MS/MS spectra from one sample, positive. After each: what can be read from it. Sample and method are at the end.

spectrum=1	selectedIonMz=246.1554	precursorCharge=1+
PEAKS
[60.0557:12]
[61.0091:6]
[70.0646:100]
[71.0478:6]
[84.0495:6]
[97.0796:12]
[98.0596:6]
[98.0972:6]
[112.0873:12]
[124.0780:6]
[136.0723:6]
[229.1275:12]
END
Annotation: Ion C9H20N5O3+, likely [M+H]+ of C9H19N5O3; structure open. Eluted at 416 s.
Peak formulas, by exact mass: 70.0646: C4H8N+ | 98.0596: C5H8NO+ | 98.0972: C6H12N+ | 112.0873: C5H10N3+ | 136.0723: C3H10N3O3+ | 229.1275: C9H17N4O3+ (loss of NH3)
Ranked candidates for C9H19N5O3 [M+H]+: Arginylalanine, CC(NC(=O)C(N)CCCNC(=N)N)C(=O)O 0.42 | alanylarginine, CC(N)C(=O)NC(CCCN=C(N)N)C(=O)O 0.05 | not listed 0.53

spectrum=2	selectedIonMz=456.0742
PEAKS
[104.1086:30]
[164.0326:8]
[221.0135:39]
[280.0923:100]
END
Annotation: No confident match or formula. Eluted at 378 s.

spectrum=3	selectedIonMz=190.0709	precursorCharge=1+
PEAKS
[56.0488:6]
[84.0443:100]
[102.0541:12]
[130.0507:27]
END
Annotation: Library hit: N-acetyl-dl-glutamic acid; C7H11NO5; [M+H]+; CC(=O)NC(CCC(=O)O)C(=O)O. Class: Organic acids and derivatives / Carboxylic acids and derivatives. Eluted at 394 s.
Peak formulas, by exact mass: 56.0488: C3H6N+ | 84.0443: C4H6NO+ | 102.0541: C4H8NO2+ (loss of C3H4O3) | 130.0507: C5H8NO3+ (piece *CC(NC(C)=O)C(=O)O)

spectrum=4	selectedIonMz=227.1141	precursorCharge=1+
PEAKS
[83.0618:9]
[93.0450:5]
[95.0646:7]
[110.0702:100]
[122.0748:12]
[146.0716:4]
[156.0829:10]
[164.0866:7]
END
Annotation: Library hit: Carnosine; C9H14N4O3; [M+H]+; NCCC(O)=NC(Cc1cnc[nH]1)C(=O)O. Eluted at 413 s.
Peak formulas, by exact mass: 93.0450: C5H5N2+ | 110.0702: C5H8N3+ histidine immonium | 146.0716: C8H8N3+ (loss of CH7NO3)

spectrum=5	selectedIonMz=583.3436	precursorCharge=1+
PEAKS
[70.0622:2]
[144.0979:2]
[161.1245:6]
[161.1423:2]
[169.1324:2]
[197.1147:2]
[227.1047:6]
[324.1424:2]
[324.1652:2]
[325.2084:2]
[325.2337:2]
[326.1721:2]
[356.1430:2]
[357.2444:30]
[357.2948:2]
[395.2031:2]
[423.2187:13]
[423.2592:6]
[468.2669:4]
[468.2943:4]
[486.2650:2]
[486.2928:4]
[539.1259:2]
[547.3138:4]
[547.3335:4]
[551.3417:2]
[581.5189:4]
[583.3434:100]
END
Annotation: C29H41F2N10O+ fits the precursor and fragments; [M+H]+ of C29H40F2N10O. Structure not assigned. Eluted at 399 s.
Peak formulas, by exact mass: 324.1652: C15H18N9+ | 356.1430: C17H16F2N7+ | 468.2669: C25H32F2N7+ | 583.3434: C29H41F2N10O+ (precursor)

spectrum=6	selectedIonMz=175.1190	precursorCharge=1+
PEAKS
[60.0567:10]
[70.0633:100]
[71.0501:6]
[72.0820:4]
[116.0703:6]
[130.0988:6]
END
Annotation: Level 2: Arginine | C6H14N4O2 | [M+H]+ | N=C(N)NCCCC(N)C(=O)O. Eluted at 385 s.
Peak formulas, by exact mass: 71.0501: C4H7O+ | 72.0820: C4H10N+ | 116.0703: C5H10NO2+ (piece *CCCC(N)C(=O)O)

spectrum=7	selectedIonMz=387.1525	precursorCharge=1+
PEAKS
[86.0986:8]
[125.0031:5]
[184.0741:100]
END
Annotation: Composition C13H28N2O9P+; not identified further. Eluted at 411 s.
Peak formulas, by exact mass: 184.0741: C5H15NO4P+
Ranked candidates for C13H27N2O9P [M+H]+: CC(=O)NC1C(OP(=O)([O-])OCC[N+](C)(C)C)OC(CO)C(O)C1O (in silico) 0.11 | not listed 0.89

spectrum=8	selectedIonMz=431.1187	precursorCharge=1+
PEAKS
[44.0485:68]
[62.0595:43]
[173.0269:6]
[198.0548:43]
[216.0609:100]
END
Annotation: Composition C10H29N2O12P2+; not identified further. Another ion of the same compound would help confirm this. Eluted at 386 s.
Peak formulas, by exact mass: 44.0485: C2H6N+ | 62.0595: C2H8NO+

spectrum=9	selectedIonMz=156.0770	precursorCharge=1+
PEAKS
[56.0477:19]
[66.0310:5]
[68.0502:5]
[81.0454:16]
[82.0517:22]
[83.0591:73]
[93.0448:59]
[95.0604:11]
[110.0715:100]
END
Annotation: Neutral formula C6H9N3O2 ([M+H]+); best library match histidine, SMILES NC(Cc1cnc[nH]1)C(=O)O. Eluted at 390 s.
Peak formulas, by exact mass: 68.0502: C4H6N+ (loss of C2H4N2O2) | 81.0454: C4H5N2+ (piece *Cc1cnc[nH]1) | 83.0591: C4H7N2+ (piece *Cc1cnc[nH]1) | 93.0448: C5H5N2+ (loss of CH5NO2) | 95.0604: C5H7N2+ (loss of CH3NO2) | 110.0715: C5H8N3+ histidine immonium

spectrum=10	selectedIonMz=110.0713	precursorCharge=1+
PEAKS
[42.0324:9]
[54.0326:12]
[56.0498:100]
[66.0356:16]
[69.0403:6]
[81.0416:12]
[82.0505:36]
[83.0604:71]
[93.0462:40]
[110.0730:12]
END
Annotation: Composition C5H8N3+; not identified further. Possibly formed in the source. Eluted at 390 s.
Peak formulas, by exact mass: 42.0324: C2H4N+ (loss of C3H4N2) | 54.0326: C3H4N+ (loss of C2H4N2) | 56.0498: C3H6N+ (loss of C2H2N2) | 83.0604: C4H7N2+ (loss of HCN)

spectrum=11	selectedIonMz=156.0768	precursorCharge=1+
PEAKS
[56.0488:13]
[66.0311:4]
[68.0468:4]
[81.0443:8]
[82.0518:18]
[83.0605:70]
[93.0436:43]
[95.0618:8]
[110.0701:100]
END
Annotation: [M+H]+ of histidine (C6H9N3O2); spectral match. NC(Cc1cnc[nH]1)C(=O)O. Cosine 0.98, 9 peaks. Eluted at 387 s.
Peak formulas, by exact mass: 56.0488: C3H6N+ | 81.0443: C4H5N2+ (piece *Cc1cnc[nH]1) | 83.0605: C4H7N2+ (piece *Cc1cnc[nH]1) | 93.0436: C5H5N2+ (loss of CH5NO2) | 110.0701: C5H8N3+ histidine immonium

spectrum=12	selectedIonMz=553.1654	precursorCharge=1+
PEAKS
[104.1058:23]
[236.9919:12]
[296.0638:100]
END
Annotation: Composition C16H40KN2O12P2+; not identified further. Another ion of the same compound would help confirm this. Eluted at 377 s.
Peak formulas, by exact mass: 104.1058: C5H14NO+

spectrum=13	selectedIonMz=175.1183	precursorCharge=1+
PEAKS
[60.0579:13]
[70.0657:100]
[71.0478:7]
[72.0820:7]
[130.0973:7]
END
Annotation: [M+H]+, C6H14N4O2, N=C(N)NCCCC(N)C(=O)O, Arginine [level 2]. Eluted at 381 s.
Peak formulas, by exact mass: 70.0657: C4H8N+ | 130.0973: C5H12N3O+ (loss of CH3NO)

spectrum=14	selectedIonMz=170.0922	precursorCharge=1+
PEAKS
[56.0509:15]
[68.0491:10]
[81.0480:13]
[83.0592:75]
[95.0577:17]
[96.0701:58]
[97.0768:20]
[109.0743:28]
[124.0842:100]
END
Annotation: C7H11N3O2, seen as [M+H]+. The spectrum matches 1-Methyl-L-histidine, Cn1cnc(CC(N)C(=O)O)c1 (MSI level 2). Ambiguous: 3-methylhistidine (Cn1cncc1CC(N)C(=O)O) fits too. Eluted at 383 s.
Peak formulas, by exact mass: 68.0491: C4H6N+ | 83.0592: C4H7N2+ (loss of C3H5NO2) | 97.0768: C5H9N2+ (loss of C2H3NO2)

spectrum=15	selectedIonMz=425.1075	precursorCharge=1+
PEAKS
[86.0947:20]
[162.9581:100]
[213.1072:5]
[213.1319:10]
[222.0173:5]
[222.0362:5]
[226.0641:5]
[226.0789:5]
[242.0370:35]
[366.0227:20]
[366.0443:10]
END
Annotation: Composition C13H27KN2O9P+; not identified further. Another ion of the same compound would help confirm this. Eluted at 412 s.
Peak formulas, by exact mass: 213.1072: C6H17N2O6+

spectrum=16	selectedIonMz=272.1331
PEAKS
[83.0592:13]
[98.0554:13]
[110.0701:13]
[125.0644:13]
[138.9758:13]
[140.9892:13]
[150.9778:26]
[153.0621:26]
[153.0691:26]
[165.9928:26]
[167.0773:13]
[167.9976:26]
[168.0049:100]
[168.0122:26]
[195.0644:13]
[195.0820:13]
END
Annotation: Unassigned. Eluted at 398 s.

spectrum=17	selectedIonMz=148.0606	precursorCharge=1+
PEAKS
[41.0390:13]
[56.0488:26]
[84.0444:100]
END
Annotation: C5H9NO4, seen as [M+H]+. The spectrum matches glutamic acid, NC(CCC(=O)O)C(=O)O (MSI level 2). Eluted at 401 s.
Peak formulas, by exact mass: 41.0390: C3H5+ | 56.0488: C3H6N+ (loss of C2H4O4) | 84.0444: C4H6NO+ (loss of CH2O2 + H2O)

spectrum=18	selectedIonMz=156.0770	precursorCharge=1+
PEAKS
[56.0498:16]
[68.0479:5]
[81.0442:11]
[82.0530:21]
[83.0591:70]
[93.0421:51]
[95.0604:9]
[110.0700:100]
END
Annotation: Neutral formula C6H9N3O2 ([M+H]+); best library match histidine, SMILES NC(Cc1cnc[nH]1)C(=O)O. Compound class: Organic acids and derivatives / Carboxylic acids and derivatives. Eluted at 384 s.
Peak formulas, by exact mass: 56.0498: C3H6N+ | 81.0442: C4H5N2+ (piece *Cc1cnc[nH]1) | 83.0591: C4H7N2+ (piece *Cc1cnc[nH]1) | 95.0604: C5H7N2+ (loss of CH3NO2) | 110.0700: C5H8N3+ histidine immonium

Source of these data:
Species: Homo sapiens
Mass spectrometer: ABI Sciex 6600 TripleTOF
Sample: strain: PLC/PRF/5 (PLC) hepatocellular carcinoma cell line; material: Cultured cells; genotype: circLARP2 knockout; chromatography: HILIC; ACQUITY UPLC BEH Amide (100 x 2.1mm,1.7um)
Title: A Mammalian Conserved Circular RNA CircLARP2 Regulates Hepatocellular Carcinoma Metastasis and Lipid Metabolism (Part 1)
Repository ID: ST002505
